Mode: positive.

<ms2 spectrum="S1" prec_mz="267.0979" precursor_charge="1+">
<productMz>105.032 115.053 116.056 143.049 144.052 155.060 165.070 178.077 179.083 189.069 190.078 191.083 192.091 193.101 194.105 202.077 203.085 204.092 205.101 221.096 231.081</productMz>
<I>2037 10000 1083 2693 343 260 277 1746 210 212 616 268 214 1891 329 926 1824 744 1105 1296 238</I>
<assignment>"C7H5O+ (loss of C10H10O2)" "C9H7+ (loss of C8H8O3)" "" "C10H7O+ (loss of C7H8O2)" "" "" "" "" "" "" "" "" "" "C15H13+ (loss of C2H2O3)" "" "" "C16H11+ (loss of CH2O2 + H2O)" "" "C16H13+ (loss of CH2O3)" "C16H13O+ (loss of CH2O2)" ""</assignment>
</ms2>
Formula only (level 4): ion C17H15O3+; adduct uncertain. tR 8.8 min.

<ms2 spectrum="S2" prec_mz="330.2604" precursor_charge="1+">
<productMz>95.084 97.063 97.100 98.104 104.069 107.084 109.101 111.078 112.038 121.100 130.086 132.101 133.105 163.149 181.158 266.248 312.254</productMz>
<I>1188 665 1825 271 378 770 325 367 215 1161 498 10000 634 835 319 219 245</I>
<assignment>"C7H11+" "C6H9O+" "C7H13+" "" "C4H10NO2+" "C8H11+" "C8H13+" "C7H11O+" "" "C9H13+" "" "C6H14NO2+ (loss of C12H22O2)" "" "C12H19+ (loss of C6H17NO4)" "C12H21O+ (loss of C6H15NO3)" "" "C18H34NO3+ (loss of H2O)"</assignment>
</ms2>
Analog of 3-hydroxy-C12 homoserine lactone (CCCCCCCCCC(O)CC(=O)NC1CCOC1=O); mass difference +30.0470, +C2H6. So [M+H]+ of C18H35NO4. The scaffold is a hypothesis. tR 9.7 min.

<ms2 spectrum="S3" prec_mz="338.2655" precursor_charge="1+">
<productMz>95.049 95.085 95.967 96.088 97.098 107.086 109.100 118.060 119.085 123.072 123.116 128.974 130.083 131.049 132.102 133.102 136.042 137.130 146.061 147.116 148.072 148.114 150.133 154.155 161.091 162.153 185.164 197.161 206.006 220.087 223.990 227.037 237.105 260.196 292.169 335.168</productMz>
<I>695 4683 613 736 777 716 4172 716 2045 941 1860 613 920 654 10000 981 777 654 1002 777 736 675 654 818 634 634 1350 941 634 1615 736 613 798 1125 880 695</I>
<assignment>"C6H7O+" "C7H11+" "" "" "" "C8H11+" "C8H13+" "" "C9H11+" "" "C9H15+" "" "" "C9H7O+" "C6H14NO2+" "" "" "C10H17+" "C9H8NO+ (loss of C11H28O2)" "C11H15+ (loss of C9H21NO3)" "" "" "" "" "" "" "" "" "" "" "" "" "" "" "" ""</assignment>
</ms2>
Composition C20H36NO3+; not identified further. tR 10.3 min.

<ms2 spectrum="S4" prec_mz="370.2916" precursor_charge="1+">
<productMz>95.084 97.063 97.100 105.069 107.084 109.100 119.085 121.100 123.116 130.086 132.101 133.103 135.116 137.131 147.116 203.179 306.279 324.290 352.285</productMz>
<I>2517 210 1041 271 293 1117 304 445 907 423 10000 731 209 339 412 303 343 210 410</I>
<assignment>"C7H11+" "" "C7H13+" "" "" "C8H13+" "" "C9H13+" "C9H15+" "C6H12NO2+" "C6H14NO2+" "" "" "" "C11H15+" "" "" "" "C21H38NO3+ (loss of H2O)"</assignment>
</ms2>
Best ion formula, uncertain: C21H40NO4+. Likely class: Carboxylic acids and derivatives. tR 10.7 min.

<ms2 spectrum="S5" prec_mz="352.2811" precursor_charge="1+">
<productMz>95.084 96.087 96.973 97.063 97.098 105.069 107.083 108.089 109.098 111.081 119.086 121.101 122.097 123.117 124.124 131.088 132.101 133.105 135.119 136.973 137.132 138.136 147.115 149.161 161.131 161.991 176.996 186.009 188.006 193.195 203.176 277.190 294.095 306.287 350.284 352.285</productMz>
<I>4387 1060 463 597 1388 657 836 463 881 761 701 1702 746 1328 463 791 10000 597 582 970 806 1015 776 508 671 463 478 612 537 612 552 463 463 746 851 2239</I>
<assignment>"C7H11+" "" "" "C6H9O+" "" "C8H9+" "C8H11+" "" "" "C7H11O+" "C9H11+" "C9H13+" "C8H12N+" "C9H15+" "" "" "C6H14NO2+" "" "" "" "C10H17+" "" "C11H15+" "" "C12H17+ (loss of C9H21NO3)" "" "" "" "" "C14H25+ (loss of C7H13NO3)" "" "" "" "" "" "C21H38NO3+ (precursor)"</assignment>
</ms2>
Composition C21H38NO3+; not identified further. tR 10.8 min.

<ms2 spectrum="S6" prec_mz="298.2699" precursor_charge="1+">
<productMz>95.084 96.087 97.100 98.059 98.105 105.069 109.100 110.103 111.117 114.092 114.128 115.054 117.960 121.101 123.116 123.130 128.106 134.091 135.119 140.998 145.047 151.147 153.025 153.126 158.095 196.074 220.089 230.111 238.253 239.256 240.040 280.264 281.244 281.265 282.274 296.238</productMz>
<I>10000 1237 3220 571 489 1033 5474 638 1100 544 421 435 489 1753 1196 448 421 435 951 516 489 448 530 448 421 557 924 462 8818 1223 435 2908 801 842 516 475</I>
<assignment>"C7H11+" "" "C7H13+" "C5H8NO+" "" "C8H9+ (loss of C10H27NO2)" "C8H13+ (loss of C10H23NO2)" "" "C8H15+ (loss of C10H21NO2)" "C6H12NO+ (loss of C12H24O)" "C7H16N+ (loss of C11H20O2)" "" "" "C9H13+ (loss of C9H23NO2)" "C9H15+ (loss of C9H21NO2)" "" "C7H14NO+ (loss of C11H22O)" "" "" "" "" "C11H19+ (loss of C7H17NO2)" "" "C10H17O+ (loss of C8H19NO)" "" "" "" "" "C16H32N+ (loss of C2H4O2)" "" "" "C18H34NO+ (loss of H2O)" "C18H33O2+ (loss of NH3)" "" "" ""</assignment>
</ms2>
Composition C18H36NO2+; not identified further. tR 11.1 min.
Structure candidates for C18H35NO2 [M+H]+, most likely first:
  CC(=O)NCCCCCCCC=CCCCCCCCO (in silico): 0.12
  C=CCCCCCCCCCCCC(O)C(C)NC(C)=O (in silico): 0.03
  none of these: 0.85

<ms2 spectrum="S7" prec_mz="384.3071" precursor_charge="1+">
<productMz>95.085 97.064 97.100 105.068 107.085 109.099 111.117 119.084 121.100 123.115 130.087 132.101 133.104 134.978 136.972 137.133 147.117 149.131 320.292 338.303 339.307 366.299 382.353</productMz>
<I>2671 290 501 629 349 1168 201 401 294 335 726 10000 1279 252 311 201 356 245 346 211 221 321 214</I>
<assignment>"C7H11+" "" "C7H13+" "C8H9+" "" "C8H13+" "" "C9H11+" "" "" "C6H12NO2+" "C6H14NO2+" "" "" "" "" "" "" "" "" "" "" ""</assignment>
</ms2>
Best ion formula, uncertain: C22H42NO4+. Likely class: Carboxylic acids and derivatives. tR 11.3 min.

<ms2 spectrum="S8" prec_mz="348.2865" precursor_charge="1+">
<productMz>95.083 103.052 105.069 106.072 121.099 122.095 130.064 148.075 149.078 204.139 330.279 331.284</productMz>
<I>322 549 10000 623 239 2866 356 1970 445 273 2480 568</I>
<assignment>"" "" "C8H9+" "" "C9H13+" "C8H12N+" "C9H8N+" "C9H10NO+" "" "C13H18NO+ (loss of C9H20O)" "C22H36NO+ (loss of H2O)" ""</assignment>
</ms2>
Level 3: C22H37NO2 | [M+H]+ | 3-hydroxytetradecanoyl phenethylamine or isomer | CCCCCCCCCCCC(O)CC(=O)NCCc1ccccc1 The spectrum does not place double bonds or branches. tR 11.8 min.

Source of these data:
Sample origin: Photorhabdus or Xenorhabdus
MS platform: impact
Preparation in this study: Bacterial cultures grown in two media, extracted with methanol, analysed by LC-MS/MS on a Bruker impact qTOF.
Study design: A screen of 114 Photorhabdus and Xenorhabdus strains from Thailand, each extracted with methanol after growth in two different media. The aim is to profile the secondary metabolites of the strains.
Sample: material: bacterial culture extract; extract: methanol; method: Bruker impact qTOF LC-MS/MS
Dataset: PhotoXeno Thai screen
Tags: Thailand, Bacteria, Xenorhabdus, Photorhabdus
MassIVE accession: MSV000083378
